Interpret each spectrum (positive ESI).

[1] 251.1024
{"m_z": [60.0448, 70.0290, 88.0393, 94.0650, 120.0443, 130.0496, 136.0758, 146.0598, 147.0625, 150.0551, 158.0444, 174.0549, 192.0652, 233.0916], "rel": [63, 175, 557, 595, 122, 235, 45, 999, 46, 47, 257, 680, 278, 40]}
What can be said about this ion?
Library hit: CC(=O)NC(CC(=O)c1ccccc1N)C(=O)O; C12H14N2O4; [M+H]+. Regioisomers cannot be ruled out by MS2. RT = 2.5 min.
Peak assignments: 60.0448: C2H6NO+ (loss of C10H9NO3); 70.0290: C3H4NO+ (loss of C9H11NO3); 88.0393: C3H6NO2+ (loss of C9H9NO2); 94.0650: C6H8N+ (loss of C6H7NO4); 120.0443: C7H6NO+ (loss of C5H9NO3); 130.0496: C5H8NO3+ (loss of C7H7NO); 136.0758: C8H10NO+ (loss of C4H5NO3); 146.0598: C9H8NO+ (loss of C3H7NO3); 150.0551: C8H8NO2+ (loss of C4H7NO2); 158.0444: C6H8NO4+ (loss of C6H7N); 174.0549: C10H8NO2+ (loss of C2H7NO2); 192.0652: C10H10NO3+ (loss of C2H5NO); 233.0916: C12H13N2O3+ (loss of H2O)

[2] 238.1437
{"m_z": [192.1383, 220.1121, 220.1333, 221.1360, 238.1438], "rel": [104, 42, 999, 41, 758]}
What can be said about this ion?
Ion C13H20NO3+, likely [M+H]+ of C13H19NO3; structure open. RT = 2.7 min.
Peak assignments: 192.1383: C12H18NO+ (loss of CH2O2); 220.1333: C13H18NO2+ (loss of H2O); 238.1438: C13H20NO3+ (precursor)

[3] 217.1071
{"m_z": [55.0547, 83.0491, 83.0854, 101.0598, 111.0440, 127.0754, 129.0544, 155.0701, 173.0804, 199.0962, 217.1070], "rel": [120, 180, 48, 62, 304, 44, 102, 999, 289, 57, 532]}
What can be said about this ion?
Ion C10H17O5+, likely [M+H]+ of C10H16O5; structure open. RT = 2.8 min.
Peak assignments: 55.0547: C4H7+ (loss of C6H10O5); 83.0491: C5H7O+ (loss of C5H10O4); 83.0854: C6H11+ (loss of C4H6O5); 101.0598: C5H9O2+ (loss of C5H8O3); 111.0440: C6H7O2+ (loss of C4H10O3); 127.0754: C7H11O2+ (loss of C3H6O3); 129.0544: C6H9O3+ (loss of C4H8O2); 155.0701: C8H11O3+ (loss of C2H6O2); 173.0804: C8H13O4+ (loss of C2H4O); 199.0962: C10H15O4+ (loss of H2O); 217.1070: C10H17O5+ (precursor)
Structure candidates, most likely first: Lactone G (AA-DEG), O=C1CCCCC(=O)OCCOCCO1 as [M+H]+ (30%); bis(2-hydroxyethyl) hexanedioate, O=C(CCCCC(=O)OCCO)OCCO as [M+H-H2O]+ (14%); something else (56%)

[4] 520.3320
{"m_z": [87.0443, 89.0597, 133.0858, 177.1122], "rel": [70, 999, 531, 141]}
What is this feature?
C22H46O12, seen as [M+NH4]+. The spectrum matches undecaethylene glycol, OCCOCCOCCOCCOCCOCCOCCOCCOCCOCCOCCO (MSI level 2). Compound class: Organooxygen compounds. RT = 2.9 min.
Peak assignments: 87.0443: C4H7O2+; 89.0597: C4H9O2+; 133.0858: C6H13O3+; 177.1122: C8H17O4+

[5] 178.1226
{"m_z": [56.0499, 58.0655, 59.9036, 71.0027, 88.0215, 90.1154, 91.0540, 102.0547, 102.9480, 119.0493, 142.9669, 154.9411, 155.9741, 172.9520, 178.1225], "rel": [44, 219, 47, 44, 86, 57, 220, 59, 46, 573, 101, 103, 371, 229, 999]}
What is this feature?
Composition C11H16NO+; not identified further. RT = 2.9 min.
Peak assignments: 56.0499: C3H6N+ (loss of C8H10O); 58.0655: C3H8N+ (loss of C8H8O); 91.0540: C7H7+ (loss of C4H9NO); 119.0493: C8H7O+ (loss of C3H9N); 178.1225: C11H16NO+ (precursor)
Structure candidates for C11H16NO [M]+, most likely first: trimethyl(phenacyl)azanium, C[N+](C)(C)CC(=O)c1ccccc1 (23%); (3-formylphenyl)methyl-trimethylazanium, C[N+](C)(C)Cc1cccc(C=O)c1 (18%); (2-formylphenyl)methyl-trimethylazanium, C[N+](C)(C)Cc1ccccc1C=O (17%); (4-formylphenyl)methyl-trimethylazanium, C[N+](C)(C)Cc1ccc(C=O)cc1 (4%); something else (38%)

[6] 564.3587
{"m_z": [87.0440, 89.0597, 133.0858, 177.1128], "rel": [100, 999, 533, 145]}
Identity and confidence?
[M+NH4]+ of C24H50O13. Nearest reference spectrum dodecaethylene glycol, OCCOCCOCCOCCOCCOCCOCCOCCOCCOCCOCCOCCO; the fit is partial, so an isomer is as likely. (Organic oxygen compounds / Organooxygen compounds). RT = 3.0 min.
Peak assignments: 87.0440: C4H7O2+; 89.0597: C4H9O2+; 133.0858: C6H13O3+; 177.1128: C8H17O4+

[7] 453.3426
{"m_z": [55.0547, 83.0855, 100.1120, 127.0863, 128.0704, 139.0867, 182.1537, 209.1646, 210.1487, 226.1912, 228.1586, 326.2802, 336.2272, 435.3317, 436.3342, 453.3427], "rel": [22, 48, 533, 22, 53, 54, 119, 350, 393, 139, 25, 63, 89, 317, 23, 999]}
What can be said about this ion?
Composition C24H45N4O4+; not identified further. Likely class: Lactams. RT = 3.0 min.
Peak assignments: 55.0547: C4H7+; 83.0855: C6H11+; 100.1120: C6H14N+; 127.0863: C6H11N2O+; 128.0704: C6H10NO2+; 139.0867: C7H11N2O+; 182.1537: C11H20NO+; 209.1646: C12H21N2O+; 210.1487: C12H20NO2+; 226.1912: C12H24N3O+; 228.1586: C12H22NO3+; 326.2802: C18H36N3O2+ (loss of C6H9NO2); 336.2272: C18H30N3O3+ (loss of C6H15NO); 435.3317: C24H43N4O3+ (loss of H2O); 453.3427: C24H45N4O4+ (precursor)

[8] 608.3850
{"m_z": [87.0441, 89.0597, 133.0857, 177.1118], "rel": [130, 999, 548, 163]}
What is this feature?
HO-PEG13-OH, OCCOCCOCCOCCOCCOCCOCCOCCOCCOCCOCCOCCOCCO; C26H54O14, [M+NH4]+. No standard was run. Likely class: Organooxygen compounds. RT = 3.0 min.
Peak assignments: 87.0441: C4H7O2+; 89.0597: C4H9O2+; 133.0857: C6H13O3+; 177.1118: C8H17O4+
Structure candidates for C26H54O14 [M+NH4]+, most likely first: HO-PEG13-OH, OCCOCCOCCOCCOCCOCCOCCOCCOCCOCCOCCOCCOCCO (97%); something else (3%)

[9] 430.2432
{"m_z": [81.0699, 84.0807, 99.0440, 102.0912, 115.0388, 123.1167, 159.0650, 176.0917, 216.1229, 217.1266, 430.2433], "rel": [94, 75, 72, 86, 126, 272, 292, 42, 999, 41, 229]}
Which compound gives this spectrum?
Composition C21H36NO8+; not identified further. Likely class: Carboxylic acids and derivatives. RT = 3.1 min.
Peak assignments: 81.0699: C6H9+; 84.0807: C5H10N+; 99.0440: C5H7O2+; 102.0912: C5H12NO+; 115.0388: C5H7O3+; 123.1167: C9H15+; 159.0650: C7H11O4+; 176.0917: C7H14NO4+; 216.1229: C10H18NO4+; 430.2433: C21H36NO8+ (precursor)

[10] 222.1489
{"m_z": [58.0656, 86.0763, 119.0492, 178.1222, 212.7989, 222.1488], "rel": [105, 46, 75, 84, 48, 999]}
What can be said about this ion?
Composition C13H20NO2+; not identified further. RT = 3.1 min.
Peak assignments: 58.0656: C3H8N+ (loss of C10H12O2); 119.0492: C8H7O+ (loss of C5H13NO); 178.1222: C11H16NO+ (loss of C2H4O); 222.1488: C13H20NO2+ (precursor)

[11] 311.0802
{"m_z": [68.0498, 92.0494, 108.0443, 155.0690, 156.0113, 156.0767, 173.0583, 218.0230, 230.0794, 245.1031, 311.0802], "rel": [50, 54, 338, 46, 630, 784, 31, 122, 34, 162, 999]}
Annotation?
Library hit: Sulfadimethoxine; C12H14N4O4S; [M+H]+; COc1cc(NS(=O)(=O)c2ccc(N)cc2)nc(OC)n1. Belongs to Benzenoids / Benzene and substituted derivatives. RT = 3.6 min.
Peak assignments: 92.0494: C6H6N+; 108.0443: C6H6NO+; 156.0113: C6H6NO2S+ (loss of C6H9N3O2); 156.0767: C6H10N3O2+ (loss of C6H5NO2S); 218.0230: C6H8N3O4S+ (loss of C6H7N); 245.1031: C12H13N4O2+ (loss of H2O2S); 311.0802: C12H15N4O4S+ (precursor)

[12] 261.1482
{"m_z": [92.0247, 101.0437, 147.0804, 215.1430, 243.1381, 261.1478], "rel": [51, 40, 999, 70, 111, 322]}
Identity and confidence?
Composition C16H21O3+; not identified further. RT = 3.7 min.
Peak assignments: 147.0804: C10H11O+ (loss of C6H10O2); 215.1430: C15H19O+ (loss of CH2O2); 243.1381: C16H19O2+ (loss of H2O); 261.1478: C16H21O3+ (precursor)

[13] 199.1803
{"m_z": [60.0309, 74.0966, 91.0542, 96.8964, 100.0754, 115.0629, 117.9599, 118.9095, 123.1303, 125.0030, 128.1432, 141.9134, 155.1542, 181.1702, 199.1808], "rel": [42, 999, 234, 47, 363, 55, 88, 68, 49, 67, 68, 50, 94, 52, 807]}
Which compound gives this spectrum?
Ion C11H23N2O+, likely [M+H]+ of C11H22N2O; structure open. Likely class: Organic carbonic acids and derivatives. RT = 3.7 min.
Peak assignments: 74.0966: C4H12N+ (loss of C7H11NO); 91.0542: C7H7+ (loss of C4H16N2O); 100.0754: C5H10NO+ (loss of C6H13N); 128.1432: C8H18N+ (loss of C3H5NO); 155.1542: C9H19N2+ (loss of C2H4O); 181.1702: C11H21N2+ (loss of H2O); 199.1808: C11H23N2O+ (precursor)
Structure candidates for C11H22N2O [M+H]+, most likely first: 3-cyclohexyl-1,1-diethylurea, CCN(CC)C(=O)NC1CCCCC1 (20%); something else (80%)

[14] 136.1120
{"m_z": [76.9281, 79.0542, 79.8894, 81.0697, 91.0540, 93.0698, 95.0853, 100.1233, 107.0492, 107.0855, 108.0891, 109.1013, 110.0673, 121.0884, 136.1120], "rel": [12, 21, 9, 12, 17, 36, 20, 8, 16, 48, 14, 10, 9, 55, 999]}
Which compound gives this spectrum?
Composition C9H14N+; not identified further. RT = 3.8 min.
Peak assignments: 79.0542: C6H7+ (loss of C3H7N); 81.0697: C6H9+ (loss of C3H5N); 91.0540: C7H7+ (loss of C2H7N); 93.0698: C7H9+ (loss of C2H5N); 95.0853: C7H11+ (loss of C2H3N); 107.0855: C8H11+ (loss of CH3N); 109.1013: C8H13+ (loss of HCN); 121.0884: C8H11N+•; 136.1120: C9H14N+ (precursor)

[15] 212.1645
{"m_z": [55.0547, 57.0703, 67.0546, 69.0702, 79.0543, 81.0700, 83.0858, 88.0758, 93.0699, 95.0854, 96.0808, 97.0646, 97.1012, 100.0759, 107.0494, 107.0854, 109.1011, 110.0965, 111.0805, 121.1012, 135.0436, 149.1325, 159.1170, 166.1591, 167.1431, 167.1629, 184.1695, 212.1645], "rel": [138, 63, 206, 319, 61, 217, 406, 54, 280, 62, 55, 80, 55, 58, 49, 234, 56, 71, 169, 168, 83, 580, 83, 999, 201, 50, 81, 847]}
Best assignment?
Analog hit: Dodecanedioic acid | O=C(O)CCCCCCCCCCC(=O)O | [M+H-H2O]+ | delta -0.9840 | +HN -O. That gives C12H22NO2+. The link is tentative. RT = 3.9 min.
Peak assignments: 55.0547: C4H7+ (loss of C8H15NO2); 57.0703: C4H9+ (loss of C8H13NO2); 67.0546: C5H7+ (loss of C7H15NO2); 69.0702: C5H9+ (loss of C7H13NO2); 79.0543: C6H7+ (loss of C6H15NO2); 81.0700: C6H9+ (loss of C6H13NO2); 83.0858: C6H11+ (loss of C6H11NO2); 88.0758: C4H10NO+ (loss of C8H12O); 93.0699: C7H9+ (loss of C5H13NO2); 95.0854: C7H11+ (loss of C5H11NO2); 96.0808: C6H10N+ (loss of C6H12O2); 97.0646: C6H9O+ (loss of C6H13NO); 97.1012: C7H13+ (loss of C5H9NO2); 107.0854: C8H11+ (loss of C4H11NO2); 109.1011: C8H13+ (loss of C4H9NO2); 110.0965: C7H12N+ (loss of C5H10O2); 111.0805: C7H11O+ (loss of C5H11NO); 121.1012: C9H13+ (loss of C3H9NO2); 149.1325: C11H17+ (loss of CH5NO2); 159.1170: C12H15+ (loss of 2 H2O + NH3); 166.1591: C11H20N+ (loss of CH2O2); 167.1431: C11H19O+ (loss of CH3NO); 212.1645: C12H22NO2+ (precursor)

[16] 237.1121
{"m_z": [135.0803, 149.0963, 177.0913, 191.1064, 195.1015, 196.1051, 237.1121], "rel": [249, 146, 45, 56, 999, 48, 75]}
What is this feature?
Ion C13H17O4+, likely [M+H]+ of C13H16O4; structure open. RT = 4.0 min.
Peak assignments: 135.0803: C9H11O+ (loss of C4H6O3); 149.0963: C10H13O+ (loss of C3H4O3); 177.0913: C11H13O2+ (loss of C2H4O2); 191.1064: C12H15O2+ (loss of CH2O2); 195.1015: C11H15O3+ (loss of C2H2O); 237.1121: C13H17O4+ (precursor)

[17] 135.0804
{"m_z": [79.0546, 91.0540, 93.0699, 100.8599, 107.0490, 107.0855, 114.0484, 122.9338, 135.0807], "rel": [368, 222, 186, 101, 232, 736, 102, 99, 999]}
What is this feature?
Composition C9H11O+; not identified further. RT = 4.1 min.
Peak assignments: 79.0546: C6H7+ (loss of C3H4O); 91.0540: C7H7+ (loss of C2H4O); 93.0699: C7H9+ (loss of C2H2O); 107.0490: C7H7O+ (loss of C2H4); 107.0855: C8H11+ (loss of CO); 135.0807: C9H11O+ (precursor)

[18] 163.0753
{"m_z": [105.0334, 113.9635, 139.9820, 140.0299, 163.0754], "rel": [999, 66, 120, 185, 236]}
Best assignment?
Composition C10H11O2+; not identified further. RT = 4.2 min.
Peak assignments: 105.0334: C7H5O+ (loss of C3H6O); 163.0754: C10H11O2+ (precursor)
Structure candidates, most likely first: 3-hydroxypropyl benzoate, O=C(OCCCO)c1ccccc1 as [M+H-H2O]+ (5%); Benzoylacetone, CC(=O)CC(=O)c1ccccc1 as [M+H]+ (5%); Allyl benzoate, C=CCOC(=O)c1ccccc1 as [M+H]+ (4%); something else (86%)

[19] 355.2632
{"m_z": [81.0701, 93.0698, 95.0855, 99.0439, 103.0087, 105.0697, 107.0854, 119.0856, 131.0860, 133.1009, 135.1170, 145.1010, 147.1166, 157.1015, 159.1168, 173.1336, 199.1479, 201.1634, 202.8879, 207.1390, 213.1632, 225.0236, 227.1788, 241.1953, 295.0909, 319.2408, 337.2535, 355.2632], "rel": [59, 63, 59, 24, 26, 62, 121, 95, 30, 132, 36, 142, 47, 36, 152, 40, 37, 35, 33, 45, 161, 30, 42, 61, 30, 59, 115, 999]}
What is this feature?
Composition C24H35O2+; not identified further. Likely class: Steroids and steroid derivatives. RT = 4.3 min.
Peak assignments: 81.0701: C6H9+; 93.0698: C7H9+; 95.0855: C7H11+; 99.0439: C5H7O2+; 105.0697: C8H9+; 107.0854: C8H11+; 119.0856: C9H11+; 131.0860: C10H11+; 133.1009: C10H13+; 135.1170: C10H15+; 145.1010: C11H13+; 147.1166: C11H15+; 157.1015: C12H13+ (loss of C12H22O2); 159.1168: C12H15+ (loss of C12H20O2); 199.1479: C15H19+ (loss of C9H16O2); 201.1634: C15H21+ (loss of C9H14O2); 213.1632: C16H21+ (loss of C8H14O2); 227.1788: C17H23+ (loss of C7H12O2); 241.1953: C18H25+ (loss of C6H10O2); 319.2408: C24H31+ (loss of 2 H2O); 337.2535: C24H33O+ (loss of H2O); 355.2632: C24H35O2+ (precursor)

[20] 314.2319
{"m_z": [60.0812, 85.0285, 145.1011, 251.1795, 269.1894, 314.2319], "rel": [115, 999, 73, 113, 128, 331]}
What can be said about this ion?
acylcarnitine; CAR 10:1; C17H31NO4; [M+H]+. RT = 4.4 min.
Peak assignments: 60.0812: C3H10N+; 85.0285: C4H5O2+; 145.1011: C11H13+ (loss of C6H19NO4); 314.2319: C17H32NO4+ (precursor)

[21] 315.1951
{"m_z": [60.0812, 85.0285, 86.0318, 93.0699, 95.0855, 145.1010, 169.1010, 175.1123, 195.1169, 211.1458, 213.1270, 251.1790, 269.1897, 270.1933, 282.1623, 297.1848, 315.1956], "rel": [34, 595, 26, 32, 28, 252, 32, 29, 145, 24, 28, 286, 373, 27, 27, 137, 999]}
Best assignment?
Composition C20H27O3+; not identified further. RT = 4.4 min.
Peak assignments: 85.0285: C4H5O2+; 93.0699: C7H9+; 95.0855: C7H11+; 145.1010: C11H13+ (loss of C9H14O3); 169.1010: C13H13+ (loss of C7H14O3); 175.1123: C12H15O+ (loss of C8H12O2); 195.1169: C15H15+ (loss of C5H12O3); 213.1270: C15H17O+ (loss of C5H10O2); 251.1790: C19H23+ (loss of CH2O2 + H2O); 269.1897: C19H25O+ (loss of CH2O2); 297.1848: C20H25O2+ (loss of H2O); 315.1956: C20H27O3+ (precursor)

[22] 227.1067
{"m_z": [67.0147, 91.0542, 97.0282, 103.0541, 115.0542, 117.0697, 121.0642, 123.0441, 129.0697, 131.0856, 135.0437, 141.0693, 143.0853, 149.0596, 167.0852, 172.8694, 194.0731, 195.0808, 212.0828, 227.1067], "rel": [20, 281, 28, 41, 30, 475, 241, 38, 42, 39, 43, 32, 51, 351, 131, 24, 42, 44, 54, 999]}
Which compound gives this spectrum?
Composition C15H15O2+; not identified further. RT = 4.4 min.
Peak assignments: 91.0542: C7H7+ (loss of C8H8O2); 97.0282: C5H5O2+ (loss of C10H10); 103.0541: C8H7+ (loss of C7H8O2); 115.0542: C9H7+ (loss of C6H8O2); 117.0697: C9H9+ (loss of C6H6O2); 121.0642: C8H9O+ (loss of C7H6O); 123.0441: C7H7O2+ (loss of C8H8); 129.0697: C10H9+ (loss of C5H6O2); 131.0856: C10H11+ (loss of C5H4O2); 135.0437: C8H7O2+ (loss of C7H8); 141.0693: C11H9+ (loss of C4H6O2); 143.0853: C11H11+ (loss of C4H4O2); 149.0596: C9H9O2+ (loss of C6H6); 167.0852: C13H11+ (loss of C2H4O2); 195.0808: C14H11O+ (loss of CH4O); 212.0828: C14H12O2+•; 227.1067: C15H15O2+ (precursor)

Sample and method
Source: Rattus norvegicus
Instrument: Q Exactive
Preparation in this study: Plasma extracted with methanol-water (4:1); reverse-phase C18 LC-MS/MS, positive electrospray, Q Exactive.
Latitude and longitude as deposited: 40.10 N, 102.50 W
Material: blood plasma
Strain: Sprague-Dawley
Method: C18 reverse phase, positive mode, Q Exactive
Extract: methanol-water (4:1)
Treatment: prebiotic diet
Time: day 60
Light cycle: normal light-dark
Project: ONR Primary - Rat - plasma
MassIVE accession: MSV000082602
